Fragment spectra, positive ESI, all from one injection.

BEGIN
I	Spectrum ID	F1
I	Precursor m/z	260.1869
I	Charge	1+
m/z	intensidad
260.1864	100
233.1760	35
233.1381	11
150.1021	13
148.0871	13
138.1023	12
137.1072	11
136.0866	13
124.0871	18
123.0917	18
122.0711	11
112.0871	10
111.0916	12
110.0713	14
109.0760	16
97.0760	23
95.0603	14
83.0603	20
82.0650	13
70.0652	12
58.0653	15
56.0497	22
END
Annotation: The ion is best explained as C14H22N5+. Observed at 1.0 min.
Annotated peaks: 260.1864 precursor; 233.1760 C13H21N4+ (HCN lost); 150.1021 C8H12N3+; 148.0871 C8H10N3+; 138.1023 C7H12N3+; 137.1072 C8H13N2+; 136.0866 C7H10N3+; 124.0871 C6H10N3+; 123.0917 C7H11N2+; 122.0711 C6H8N3+; 112.0871 C5H10N3+; 111.0916 C6H11N2+; 110.0713 C5H8N3+; 109.0760 C6H9N2+; 97.0760 C5H9N2+; 95.0603 C5H7N2+; 83.0603 C4H7N2+; 82.0650 C5H8N+; 70.0652 C4H8N+; 58.0653 C3H8N+; 56.0497 C3H6N+

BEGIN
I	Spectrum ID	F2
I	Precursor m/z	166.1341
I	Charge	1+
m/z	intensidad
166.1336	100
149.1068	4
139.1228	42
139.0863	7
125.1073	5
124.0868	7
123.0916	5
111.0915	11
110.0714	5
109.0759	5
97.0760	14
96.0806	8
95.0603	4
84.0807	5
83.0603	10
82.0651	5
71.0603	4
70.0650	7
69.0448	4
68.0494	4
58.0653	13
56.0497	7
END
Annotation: Ion formula C9H16N3+; adduct and structure open. May be an in-source fragment. (p = 1.00). Observed at 1.0 min.
Annotated peaks: 166.1336 precursor; 149.1068 C9H13N2+ (NH3 lost); 139.1228 C8H15N2+ (HCN lost); 125.1073 C7H13N2+ (C2H3N lost); 124.0868 C6H10N3+ (C3H6 lost); 123.0916 C7H11N2+ (C2H5N lost); 111.0915 C6H11N2+ (C3H5N lost); 110.0714 C5H8N3+ (C4H8 lost); 109.0759 C6H9N2+ (C3H7N lost); 97.0760 C5H9N2+ (C4H7N lost); 96.0806 C6H10N+ (C3H6N2 lost); 95.0603 C5H7N2+ (C4H9N lost); 84.0807 C5H10N+ (C4H6N2 lost); 83.0603 C4H7N2+ (C5H9N lost); 82.0651 C5H8N+ (C4H8N2 lost); 71.0603 C3H7N2+ (C6H9N lost); 70.0650 C4H8N+ (C5H8N2 lost); 69.0448 C3H5N2+ (C6H11N lost); 68.0494 C4H6N+ (C5H10N2 lost); 58.0653 C3H8N+; 56.0497 C3H6N+

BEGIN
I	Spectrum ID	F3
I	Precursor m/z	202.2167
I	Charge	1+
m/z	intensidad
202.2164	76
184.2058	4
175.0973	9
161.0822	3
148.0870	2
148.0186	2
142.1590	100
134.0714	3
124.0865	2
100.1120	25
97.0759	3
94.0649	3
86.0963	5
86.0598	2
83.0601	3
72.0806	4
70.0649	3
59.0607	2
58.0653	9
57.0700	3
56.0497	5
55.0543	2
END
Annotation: Likely formula C12H27NO ([M+H]+, ion C12H28NO+). (p = 0.93). Observed at 1.0 min.
Candidates for C12H27NO [M+H]+, with the chance of each: 4-(dibutylamino)butan-2-ol, CCCCN(CCCC)CCC(C)O (in silico) 0.17; something else 0.83
Annotated peaks: 202.2164 precursor; 142.1590 C9H20N+ (C3H8O lost); 100.1120 C6H14N+; 86.0963 C5H12N+; 58.0653 C3H8N+; 56.0497 C3H6N+

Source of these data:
MS platform: Q Exactive
Run type: blank
Study: BAAT knockout mouse metabolome
Tags: Mouse, bile acid, BAAT
Accession: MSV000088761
